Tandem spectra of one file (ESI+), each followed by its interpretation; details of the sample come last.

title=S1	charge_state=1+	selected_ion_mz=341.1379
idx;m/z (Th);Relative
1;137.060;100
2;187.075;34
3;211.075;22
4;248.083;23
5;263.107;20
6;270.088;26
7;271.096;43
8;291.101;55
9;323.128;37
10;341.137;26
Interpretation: The ion is C20H21O5+. CE 27.5.
Annotated peaks: 137.060 C8H9O2+ | 187.075 C12H11O2+ | 211.075 C14H11O2+ | 248.083 C17H12O2+• | 263.107 C18H15O2+ | 270.088 C16H14O4+• | 271.096 C16H15O4+ | 291.101 C19H15O3+ | 323.128 C20H19O4+ | 341.137 precursor

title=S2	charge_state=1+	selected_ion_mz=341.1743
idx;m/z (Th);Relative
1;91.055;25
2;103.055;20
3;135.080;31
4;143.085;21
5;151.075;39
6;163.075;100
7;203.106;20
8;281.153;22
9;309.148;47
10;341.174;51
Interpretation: The ion is C21H25O4+. CE 27.5.
Annotated peaks: 91.055 C7H7+ | 103.055 C8H7+ | 135.080 C9H11O+ | 143.085 C11H11+ | 151.075 C9H11O2+ | 163.075 C10H11O2+ | 203.106 C13H15O2+ | 281.153 C19H21O2+ | 341.174 precursor

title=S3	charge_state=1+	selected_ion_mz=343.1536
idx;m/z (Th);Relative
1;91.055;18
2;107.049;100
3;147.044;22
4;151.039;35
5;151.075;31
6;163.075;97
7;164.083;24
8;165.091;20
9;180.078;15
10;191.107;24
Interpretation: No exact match. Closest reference: 4-[(1S,2S)-1-hydroxy-2-[2-methoxy-4-[(E)-prop-1-enyl]phenoxy]propyl]-2-methoxyphenol, CC=Cc1ccc(OC(C)C(O)c2ccc(O)c(OC)c2)c(OC)c1 ([M+H-H2O]+ 327.1591), shifted by +15.9949 (+O). That gives C20H23O5+. The link is tentative. CE 27.5.
Annotated peaks: 91.055 C7H7+ | 107.049 C7H7O+ | 147.044 C9H7O2+ | 151.075 C9H11O2+ | 163.075 C10H11O2+ | 164.083 C10H12O2+• | 165.091 C10H13O2+ | 180.078 C10H12O3+• | 191.107 C12H15O2+

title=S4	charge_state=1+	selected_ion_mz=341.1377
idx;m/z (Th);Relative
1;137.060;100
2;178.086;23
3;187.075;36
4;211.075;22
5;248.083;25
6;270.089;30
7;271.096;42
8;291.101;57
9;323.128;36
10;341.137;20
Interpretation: The ion is C20H21O5+. CE 27.5.
Annotated peaks: 137.060 C8H9O2+ | 187.075 C12H11O2+ | 211.075 C14H11O2+ | 248.083 C17H12O2+• | 270.089 C16H14O4+• | 271.096 C16H15O4+ | 291.101 C19H15O3+ | 323.128 C20H19O4+ | 341.137 precursor

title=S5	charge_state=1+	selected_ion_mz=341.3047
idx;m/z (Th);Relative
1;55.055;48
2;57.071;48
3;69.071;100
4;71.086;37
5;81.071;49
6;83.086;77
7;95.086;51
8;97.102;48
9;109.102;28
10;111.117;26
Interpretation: The ion is C21H41O3+. CE 27.5.
Annotated peaks: 55.055 C4H7+ | 57.071 C4H9+ | 69.071 C5H9+ | 71.086 C5H11+ | 81.071 C6H9+ | 83.086 C6H11+ | 95.086 C7H11+ | 97.102 C7H13+ | 109.102 C8H13+ | 111.117 C8H15+

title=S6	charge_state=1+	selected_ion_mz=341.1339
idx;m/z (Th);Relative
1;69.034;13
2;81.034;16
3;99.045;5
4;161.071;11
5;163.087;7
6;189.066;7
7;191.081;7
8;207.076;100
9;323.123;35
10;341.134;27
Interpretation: C15H21N2O7+; most likely C15H20N2O7 as [M+H]+. No structure assigned. CE 27.5.
Annotated peaks: 69.034 C4H5O+ | 81.034 C5H5O+ | 99.045 C5H7O2+ | 161.071 C9H9N2O+ | 163.087 C9H11N2O+ | 189.066 C10H9N2O2+ | 191.081 C10H11N2O2+ | 207.076 C10H11N2O3+ | 323.123 C15H19N2O6+ | 341.134 precursor

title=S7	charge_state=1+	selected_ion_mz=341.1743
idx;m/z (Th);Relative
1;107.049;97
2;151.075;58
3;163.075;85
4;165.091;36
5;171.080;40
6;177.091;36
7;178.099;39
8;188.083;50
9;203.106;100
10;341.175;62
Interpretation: Level 3: related to the [M+H]+ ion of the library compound, CC=Cc1cc(OC)c2c(c1)C(C)C(c1cc(OC)c3c(c1)OCO3)O2, with +H2 -O (-13.9793 Da). So [M+H]+ of C21H24O4. Suggests a carbonyl reduced to CH2. The formula is firmer than the structure. CE 27.5.
Annotated peaks: 107.049 C7H7O+ | 151.075 C9H11O2+ | 163.075 C10H11O2+ | 165.091 C10H13O2+ | 171.080 C12H11O+ | 177.091 C11H13O2+ | 188.083 C12H12O2+• | 203.106 C13H15O2+ | 341.175 precursor

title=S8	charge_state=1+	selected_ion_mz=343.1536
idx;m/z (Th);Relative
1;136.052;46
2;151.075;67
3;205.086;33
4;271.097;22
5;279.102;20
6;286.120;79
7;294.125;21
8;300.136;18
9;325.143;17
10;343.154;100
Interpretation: The ion is C20H23O5+. CE 27.5.
Annotated peaks: 136.052 C8H8O2+• | 151.075 C9H11O2+ | 205.086 C12H13O3+ | 271.097 C16H15O4+ | 279.102 C18H15O3+ | 286.120 C17H18O4+• | 294.125 C19H18O3+• | 300.136 C18H20O4+• | 325.143 C20H21O4+ | 343.154 precursor

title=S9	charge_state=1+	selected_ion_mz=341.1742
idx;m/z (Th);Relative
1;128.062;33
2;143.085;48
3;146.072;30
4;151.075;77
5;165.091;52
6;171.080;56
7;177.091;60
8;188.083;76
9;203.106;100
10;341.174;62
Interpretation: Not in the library, but it fragments like a known compound (CC=Cc1cc(OC)c2c(c1)C(C)C(c1cc(OC)c3c(c1)OCO3)O2) offset by -13.9793 = +H2 -O. So [M+H]+ of C21H24O4. Reads as a carbonyl reduced to CH2. The scaffold is a hypothesis. CE 27.5.
Annotated peaks: 128.062 C10H8+• | 143.085 C11H11+ | 146.072 C10H10O+• | 151.075 C9H11O2+ | 165.091 C10H13O2+ | 171.080 C12H11O+ | 177.091 C11H13O2+ | 188.083 C12H12O2+• | 203.106 C13H15O2+ | 341.174 precursor

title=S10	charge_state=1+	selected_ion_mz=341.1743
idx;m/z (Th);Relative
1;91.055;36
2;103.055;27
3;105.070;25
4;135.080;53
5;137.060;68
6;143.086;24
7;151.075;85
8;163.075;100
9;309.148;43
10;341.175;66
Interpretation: The ion is C21H25O4+. CE 27.5.
Annotated peaks: 91.055 C7H7+ | 103.055 C8H7+ | 105.070 C8H9+ | 135.080 C9H11O+ | 137.060 C8H9O2+ | 143.086 C11H11+ | 151.075 C9H11O2+ | 163.075 C10H11O2+ | 309.148 C20H21O3+ | 341.175 precursor

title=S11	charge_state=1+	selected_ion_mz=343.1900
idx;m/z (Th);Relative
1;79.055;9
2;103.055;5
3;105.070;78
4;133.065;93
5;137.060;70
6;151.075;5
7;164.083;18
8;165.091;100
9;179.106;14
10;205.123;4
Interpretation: The ion is C21H27O4+. CE 27.5.
Annotated peaks: 79.055 C6H7+ | 103.055 C8H7+ | 105.070 C8H9+ | 133.065 C9H9O+ | 137.060 C8H9O2+ | 151.075 C9H11O2+ | 164.083 C10H12O2+• | 165.091 C10H13O2+ | 179.106 C11H15O2+

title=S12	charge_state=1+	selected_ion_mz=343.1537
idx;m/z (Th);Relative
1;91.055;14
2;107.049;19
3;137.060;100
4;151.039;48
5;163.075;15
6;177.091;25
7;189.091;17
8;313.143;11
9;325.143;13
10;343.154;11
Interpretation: The ion is C20H23O5+. CE 27.5.
Annotated peaks: 91.055 C7H7+ | 107.049 C7H7O+ | 137.060 C8H9O2+ | 151.039 C8H7O3+ | 163.075 C10H11O2+ | 177.091 C11H13O2+ | 189.091 C12H13O2+ | 313.143 C19H21O4+ | 325.143 C20H21O4+ | 343.154 precursor

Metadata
Source given for the study: Cinnamomum camphora
Instrument: Q Exactive
Data set: Reference metabolome of Cinnamomum camphora, several tissues, redundant spectra removed
